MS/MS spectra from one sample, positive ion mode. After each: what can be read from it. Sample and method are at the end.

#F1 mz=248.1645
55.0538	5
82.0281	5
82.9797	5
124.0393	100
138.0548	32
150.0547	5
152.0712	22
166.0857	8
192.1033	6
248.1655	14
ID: Likely formula C15H21NO2 ([M+H]+, ion C15H22NO2+). (p = 0.96). Elutes at 7.7 min.
Peak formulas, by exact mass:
- m/z 55.0538 C4H7+
- m/z 82.0281 C4H4NO+
- m/z 124.0393 C6H6NO2+
- m/z 138.0548 C7H8NO2+
- m/z 150.0547 C8H8NO2+
- m/z 166.0857 C9H12NO2+
- m/z 248.1655 C15H22NO2+ precursor
Structure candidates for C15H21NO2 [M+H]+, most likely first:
- C=CC1CC(C)CC(C)C1c1c(O)cc[nH]c1=O (16%)
- CC1CCC2C(C1)c1c(cc[nH]c1=O)OC2(C)C (7%)
- CC1CC(C)C2c3c(cc[nH]c3=O)OC(C)C2C1 (7%)
- C=CC1CC(C)CC(C)C1c1cn(O)ccc1=O (in silico) (6%)
- not listed (64%)

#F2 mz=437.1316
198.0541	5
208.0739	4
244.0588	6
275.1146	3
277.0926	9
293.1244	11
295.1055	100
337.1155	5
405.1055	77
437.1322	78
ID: Likely formula C21H22N2O7 ([M+Na]+, ion C21H22N2NaO7+). (p = 0.94). Elutes at 7.8 min.
Peak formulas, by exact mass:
- m/z 198.0541 C12H8NO2+
- m/z 244.0588 C13H10NO4+
- m/z 277.0926 C15H14N2NaO2+
- m/z 293.1244 C16H18N2NaO2+
- m/z 337.1155 C17H18N2NaO4+
- m/z 405.1055 C20H18N2NaO6+
- m/z 437.1322 C21H22N2NaO7+ precursor

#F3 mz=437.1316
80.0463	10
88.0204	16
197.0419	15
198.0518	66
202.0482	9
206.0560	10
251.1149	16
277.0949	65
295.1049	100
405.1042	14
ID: Ion formula C21H22N2NaO7+; adduct and structure open. This ion alone may not settle the call. (p = 0.94). Elutes at 7.7 min.
Peak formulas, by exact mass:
- m/z 80.0463 C3H7NNa+
- m/z 197.0419 C7H10NaO5+
- m/z 198.0518 C10H9NNaO2+
- m/z 206.0560 C11H10O4+•
- m/z 251.1149 C14H16N2NaO+
- m/z 277.0949 C15H14N2NaO2+
- m/z 295.1049 C15H16N2NaO3+
- m/z 405.1042 C20H18N2NaO6+

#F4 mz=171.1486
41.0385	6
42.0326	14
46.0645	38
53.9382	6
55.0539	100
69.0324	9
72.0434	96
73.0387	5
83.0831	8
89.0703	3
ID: Likely formula C9H18N2O ([M+H]+, ion C9H19N2O+). (p = 0.98). Elutes at 7.8 min.
Peak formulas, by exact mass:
- m/z 41.0385 C3H5+
- m/z 46.0645 C2H8N+
- m/z 55.0539 C4H7+
- m/z 69.0324 C4H5O+
- m/z 72.0434 C3H6NO+
- m/z 73.0387 C2H5N2O+
Structure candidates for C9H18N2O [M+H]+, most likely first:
- 3-Cyclohexyl-1,1-dimethylurea, CN(C)C(=O)NC1CCCCC1 (28%)
- not listed (72%)

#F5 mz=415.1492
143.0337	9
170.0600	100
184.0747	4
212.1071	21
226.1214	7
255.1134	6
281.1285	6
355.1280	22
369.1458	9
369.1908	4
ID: Ion formula C21H23N2O7+; adduct and structure open. (p = 0.96). Elutes at 7.8 min.
Peak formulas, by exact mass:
- m/z 143.0337 C6H7O4+
- m/z 170.0600 C11H8NO+
- m/z 184.0747 C12H10NO+
- m/z 212.1071 C14H14NO+
- m/z 226.1214 C15H16NO+
- m/z 281.1285 C17H17N2O2+
- m/z 355.1280 C19H19N2O5+
Structure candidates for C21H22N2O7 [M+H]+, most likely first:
- Speradine C, CN1C(=O)C23OC(=O)C45OC(C)(O)C(O)C(=O)N4C(C)(C)C(Cc4cccc1c42)C35 (19%)
- Penicamedine A, CC(=O)C1(O)C(=O)N2C(C)(C)C3Cc4cccc5c4C4(OC1(O)C2(O)C34)C(=O)N5C (18%)
- not listed (63%)

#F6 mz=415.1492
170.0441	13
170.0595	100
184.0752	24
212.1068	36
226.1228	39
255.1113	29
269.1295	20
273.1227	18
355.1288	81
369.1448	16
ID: Ion formula C21H23N2O7+; adduct and structure open. (p = 0.96). Elutes at 7.8 min.
Peak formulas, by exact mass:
- m/z 170.0441 C7H8NO4+
- m/z 170.0595 C11H8NO+
- m/z 184.0752 C12H10NO+
- m/z 212.1068 C14H14NO+
- m/z 226.1228 C15H16NO+
- m/z 255.1113 C15H15N2O2+
- m/z 273.1227 C15H17N2O3+
- m/z 355.1288 C19H19N2O5+
- m/z 369.1448 C20H21N2O5+
Structure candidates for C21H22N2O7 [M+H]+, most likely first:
- Speradine C, CN1C(=O)C23OC(=O)C45OC(C)(O)C(O)C(=O)N4C(C)(C)C(Cc4cccc1c42)C35 (19%)
- Penicamedine A, CC(=O)C1(O)C(=O)N2C(C)(C)C3Cc4cccc5c4C4(OC1(O)C2(O)C34)C(=O)N5C (18%)
- not listed (63%)

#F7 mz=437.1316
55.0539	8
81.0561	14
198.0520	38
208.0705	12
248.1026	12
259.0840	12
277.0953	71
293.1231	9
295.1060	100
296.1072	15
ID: Ion formula C21H22N2NaO7+; adduct and structure open. This ion alone may not settle the call. (p = 0.94). Elutes at 7.8 min.
Peak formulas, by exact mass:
- m/z 55.0539 C4H7+
- m/z 198.0520 C10H9NNaO2+
- m/z 248.1026 C14H16O4+•
- m/z 259.0840 C15H12N2NaO+
- m/z 277.0953 C17H13N2O2+
- m/z 295.1060 C17H15N2O3+

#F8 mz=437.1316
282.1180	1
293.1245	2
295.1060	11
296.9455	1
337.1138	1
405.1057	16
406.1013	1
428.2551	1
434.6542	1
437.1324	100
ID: Likely formula C21H22N2O7 ([M+Na]+, ion C21H22N2NaO7+). (p = 0.92). Elutes at 7.8 min.
Peak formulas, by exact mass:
- m/z 293.1245 C16H18N2NaO2+
- m/z 295.1060 C17H15N2O3+
- m/z 337.1138 C17H18N2NaO4+
- m/z 405.1057 C20H18N2NaO6+
- m/z 437.1324 C21H22N2NaO7+ precursor

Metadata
Sample origin: Aspergillus section Flavi
Instrument: Agilent Quadrupole Time-of-Flight LC/MS
Material: agar culture plugs
Time: 7 days
Extract: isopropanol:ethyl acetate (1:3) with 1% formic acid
Medium: Czapek yeast agar (CYA)
Title: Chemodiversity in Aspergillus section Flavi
